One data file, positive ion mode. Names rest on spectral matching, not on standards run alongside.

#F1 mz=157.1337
55.9349 10
58.0657 7 C3H8N+ (C5H9NO lost)
67.0546 8 C5H7+ (C3H10N2O lost)
69.0703 7 C5H9+ (C3H8N2O lost)
70.0655 25 C4H8N+ (C4H9NO lost)
72.0811 62 C4H10N+ (C4H7NO lost)
84.0810 15 C5H10N+ (C3H7NO lost)
90.9767 27
95.0491 13
96.0808 20 C6H10N+ (C2H7NO lost)
97.0650 11 C6H9O+ (C2H8N2 lost)
98.0601 7 C5H8NO+ (C3H9N lost)
98.0965 36 C6H12N+ (C2H5NO lost)
102.0913 15 C5H12NO+ (C3H5N lost)
106.9920 20
112.0759 22 C6H10NO+ (C2H7N lost)
113.1074 100 C6H13N2+ (C2H4O lost)
114.0915 52 C6H12NO+ (C2H5N lost)
116.1071 7 C6H14NO+ (C2H3N lost)
125.0026 23
128.9509 15
135.9455 7
139.0869 10
140.0707 15
140.1068 8 C8H14NO+ (NH3 lost)
141.1388 14
146.9615 9
157.1337 15 precursor
Annotation?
The ion is C8H17N2O+. Estimated probability 0.99. tR 230 s.

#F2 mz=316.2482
60.0812 9 C3H10N+
61.8954 3
74.0967 9
81.0703 7 C6H9+
85.0286 100 C4H5O2+
86.0320 4
95.0855 4 C7H11+
143.8911 4
157.0972 4
257.1750 12 C14H25O4+ (C3H9N lost)
306.9504 4
316.2487 54 precursor
What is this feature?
[M+H]+ of CAR 10:0, C17H33NO4; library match, given at the level the spectrum supports. The spectrum gives chain length, not branching or attachment site. (acylcarnitine). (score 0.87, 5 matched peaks). tR 230 s.

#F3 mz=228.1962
55.0548 21 C4H7+
67.0547 31 C5H7+
69.0703 23 C5H9+
81.0701 44 C6H9+
83.0857 41 C6H11+
91.0543 7 C7H7+
93.0700 10 C7H9+
95.0856 100 C7H11+
96.0890 6
97.0651 6 C6H9O+
97.1014 25 C7H13+
100.1121 11 C6H14N+
105.0699 9 C8H9+
107.0856 8 C8H11+
109.1013 58 C8H13+
111.0806 13 C7H11O+
119.0857 13 C9H11+
121.1012 9 C9H13+
123.1168 8 C9H15+
133.1012 18 C10H13+ (C3H13NO2 lost)
147.1170 9 C11H15+ (C2H11NO2 lost)
151.1482 8 C11H19+ (C2H7NO2 lost)
160.0764 35
162.0733 7
175.1482 48 C13H19+ (2 H2O + NH3 lost)
176.1517 6
193.1586 17 C13H21O+ (H2O + NH3 lost)
212.0653 6
What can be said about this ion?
The ion is C13H26NO2+. Likely class: Fatty Acyls. Estimated probability 1.00. tR 233 s.

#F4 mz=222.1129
58.0657 89 C3H8N+
69.0703 9 C5H9+
73.0287 8 C3H5O2+
79.0545 14 C6H7+
81.0338 13 C5H5O+
87.0441 8 C4H7O2+
91.0543 34 C7H7+
93.0701 40 C7H9+
108.0444 9 C6H6NO+
113.9637 20
119.0492 70 C8H7O+
121.0650 34 C8H9O+
135.0442 11 C8H7O2+ (C4H9NO lost)
141.9589 16
149.0235 16 C8H5O3+ (C4H11N lost)
155.9750 14
156.9829 10
163.0389 18 C9H7O3+ (C3H9N lost)
165.0546 39 C9H9O3+ (C3H7N lost)
177.9571 9
178.1227 54 C11H16NO+ (CO2 lost)
179.1266 11
200.9726 16
204.0656 13
204.1020 8 C12H14NO2+ (H2O lost)
205.0975 15
206.0816 11 C11H12NO3+ (CH4 lost)
222.1127 100 precursor
What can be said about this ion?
The ion is C12H16NO3+. Estimated probability 1.00. tR 243 s.

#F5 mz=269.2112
57.0703 6 C4H9+
67.0545 4 C5H7+
71.0860 10 C5H11+
79.8816 4
80.9480 7
81.0701 18 C6H9+
95.0855 19 C7H11+
108.0444 8
109.1012 5 C8H13+
111.9185 5
117.0338 4
135.0030 5
135.1168 12 C10H15+
135.9506 5
136.0758 5
137.1324 5 C10H17+
139.1119 6 C9H15O+
153.8123 5
225.1486 100 C13H21O3+ (C3H8 lost)
226.1519 7
251.2002 14 C16H27O2+ (H2O lost)
269.2094 6 precursor
What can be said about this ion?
Best ion formula, uncertain: C16H29O3+. Estimated probability 0.89. tR 246 s.

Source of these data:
Species: Homo sapiens
Acquired on: Q Exactive
Material: human milk
Tags: Human milk, Breastmilk
